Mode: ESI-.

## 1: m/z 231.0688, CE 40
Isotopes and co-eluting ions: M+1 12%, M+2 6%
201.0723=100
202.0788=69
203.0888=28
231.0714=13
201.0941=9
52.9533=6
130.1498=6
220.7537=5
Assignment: Unassigned. Elutes at 577 s.

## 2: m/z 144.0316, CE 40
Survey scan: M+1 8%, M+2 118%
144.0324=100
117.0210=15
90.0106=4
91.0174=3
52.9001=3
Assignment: C6H2N5-; most likely C6H3N5 as [M-H]-. No structure assigned. Elutes at 578 s.
Annotated peaks: m/z 144.0324 C6H2N5- precursor; m/z 91.0174 C4HN3-•; m/z 90.0106 C4N3- (loss of C2H2N2)
Chance of each structure for C6H3N5 [M-H]-: 37% 7H-purine-6-carbonitrile, N#Cc1ncnc2nc[nH]c12; 63% not listed

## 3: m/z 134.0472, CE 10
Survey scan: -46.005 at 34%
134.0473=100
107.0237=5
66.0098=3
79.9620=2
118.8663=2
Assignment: The ion is C5H4N5-. Elutes at 532 s.

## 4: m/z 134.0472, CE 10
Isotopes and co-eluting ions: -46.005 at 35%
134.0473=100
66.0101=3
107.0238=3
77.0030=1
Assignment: The ion is C5H4N5-. Elutes at 568 s.

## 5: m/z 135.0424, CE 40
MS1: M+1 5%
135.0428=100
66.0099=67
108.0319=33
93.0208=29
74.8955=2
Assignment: C4H3N6-; most likely C4H4N6 as [M-H]-. No structure assigned. Elutes at 572 s.
Chance of each structure for C4H4N6 [M-H]-: 8% [1,2,4]triazolo[1,5-a][1,3,5]triazin-7-amine, Nc1ncnc2ncnn12; 4% 4,6-diamino-1,3,5-triazine-2-carbonitrile, N#Cc1nc(N)nc(N)n1; 88% not listed

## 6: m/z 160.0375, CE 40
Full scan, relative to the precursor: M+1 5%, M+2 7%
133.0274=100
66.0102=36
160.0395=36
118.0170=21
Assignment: C5H2N7-; most likely C5H3N7 as [M-H]-. No structure assigned. Elutes at 583 s.
Chance of each structure for C5H3N7 [M-H]-: 13% N#CNc1nc(N)nc(C#N)n1 (in silico); 6% [4-(cyanoamino)-1,3,5-triazin-2-yl]cyanamide, N#CNc1ncnc(NC#N)n1; 4% N#Cc1nnc2ncnn2c1N; 3% N#Cc1nc(-n2cnnc2)n[nH]1 (in silico); 74% not listed

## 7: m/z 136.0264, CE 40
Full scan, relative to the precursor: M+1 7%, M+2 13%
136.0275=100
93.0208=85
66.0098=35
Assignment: C4H2N5O-; most likely C4H3N5O as [M-H]-. No structure assigned. Elutes at 590 s.

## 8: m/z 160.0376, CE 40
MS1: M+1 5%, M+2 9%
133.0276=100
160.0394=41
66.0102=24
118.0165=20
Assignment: C5H2N7-; most likely C5H3N7 as [M-H]-. No structure assigned. Elutes at 594 s.
Chance of each structure for C5H3N7 [M-H]-: 13% N#CNc1nc(N)nc(C#N)n1 (in silico); 6% [4-(cyanoamino)-1,3,5-triazin-2-yl]cyanamide, N#CNc1ncnc(NC#N)n1; 4% N#Cc1nnc2ncnn2c1N; 3% N#Cc1nc(-n2cnnc2)n[nH]1 (in silico); 74% not listed

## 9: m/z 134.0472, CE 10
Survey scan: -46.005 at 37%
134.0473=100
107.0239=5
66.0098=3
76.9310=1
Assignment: The ion is C5H4N5-. Elutes at 542 s.

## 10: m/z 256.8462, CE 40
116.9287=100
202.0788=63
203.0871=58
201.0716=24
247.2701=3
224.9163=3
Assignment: Unknown. Elutes at 567 s.

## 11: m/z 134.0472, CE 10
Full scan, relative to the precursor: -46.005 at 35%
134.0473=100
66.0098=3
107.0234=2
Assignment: The ion is C5H4N5-. Elutes at 553 s.

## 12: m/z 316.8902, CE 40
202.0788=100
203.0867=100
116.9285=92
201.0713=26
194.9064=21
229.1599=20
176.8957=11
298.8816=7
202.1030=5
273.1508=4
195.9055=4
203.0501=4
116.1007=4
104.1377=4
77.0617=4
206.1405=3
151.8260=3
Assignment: No confident match or formula. Elutes at 549 s.

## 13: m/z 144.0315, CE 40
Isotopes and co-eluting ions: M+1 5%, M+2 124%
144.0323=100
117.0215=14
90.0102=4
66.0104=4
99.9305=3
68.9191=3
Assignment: C6H2N5-; most likely C6H3N5 as [M-H]-. No structure assigned. Elutes at 589 s.
Annotated peaks: m/z 144.0323 C6H2N5- precursor; m/z 90.0102 C4N3- (loss of C2H2N2)
Chance of each structure for C6H3N5 [M-H]-: 11% 7H-purine-6-carbonitrile, N#Cc1ncnc2nc[nH]c12; 89% not listed

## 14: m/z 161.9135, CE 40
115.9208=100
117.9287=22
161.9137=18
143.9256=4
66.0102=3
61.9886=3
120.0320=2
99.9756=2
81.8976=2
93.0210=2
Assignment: Unknown. Elutes at 542 s.

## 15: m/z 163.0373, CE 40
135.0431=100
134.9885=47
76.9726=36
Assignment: The ion is C5H3N6O-. Another ion of the same compound would help confirm this. Elutes at 585 s.

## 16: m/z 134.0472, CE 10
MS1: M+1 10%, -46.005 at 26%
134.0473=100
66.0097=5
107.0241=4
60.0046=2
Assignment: The ion is C5H4N5-. Elutes at 558 s.

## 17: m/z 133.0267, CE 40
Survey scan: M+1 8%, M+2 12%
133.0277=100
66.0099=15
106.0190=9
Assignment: The ion is C4HN6-. May be an in-source fragment. Elutes at 600 s.

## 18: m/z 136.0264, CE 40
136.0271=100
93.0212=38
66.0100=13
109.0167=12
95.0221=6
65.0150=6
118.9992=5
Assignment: C4H2N5O-; most likely C4H3N5O as [M-H]-. No structure assigned. Elutes at 579 s.
Annotated peaks: m/z 136.0271 C4H2N5O- precursor; m/z 65.0150 C3HN2- (loss of CHN3O)

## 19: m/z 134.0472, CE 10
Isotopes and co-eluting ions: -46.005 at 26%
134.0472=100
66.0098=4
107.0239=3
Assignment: The ion is C5H4N5-. Elutes at 547 s.

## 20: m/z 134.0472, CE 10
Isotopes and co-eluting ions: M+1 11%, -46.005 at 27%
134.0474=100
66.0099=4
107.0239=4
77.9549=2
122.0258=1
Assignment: The ion is C5H4N5-. Elutes at 563 s.

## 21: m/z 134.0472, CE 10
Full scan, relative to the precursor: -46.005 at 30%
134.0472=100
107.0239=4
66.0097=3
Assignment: The ion is C5H4N5-. Elutes at 537 s.

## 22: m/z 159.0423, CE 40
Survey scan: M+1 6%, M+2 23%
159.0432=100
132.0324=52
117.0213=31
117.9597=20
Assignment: C6H3N6-; most likely C6H4N6 as [M-H]-. No structure assigned. Elutes at 580 s.
Chance of each structure for C6H4N6 [M-H]-: 28% 4-amino-2H-pyrazolo[3,4-d]pyrimidine-3-carbonitrile, N#Cc1[nH]nc2ncnc(N)c12; 3% 6-aminopurine-7-carbonitrile, N#Cn1cnc2ncnc(N)c21; 69% not listed

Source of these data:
Instrument: Thermo Orbitrap Exploris 120
Run type: pooled QC
Run details: material: Colon; chromatography: HILIC; Atlantis Premier BEH Z-HILIC Column (2.1 × 100 mm, 1.7 μm)
Data set: Metabolic Flux Analysis of Glycolysis and the Pentose Phosphate Pathway Using U-¹³C-Glucose Stable Isotope Tracing in WT type and TIGAR-knockout HIEC-6 cells
Accession: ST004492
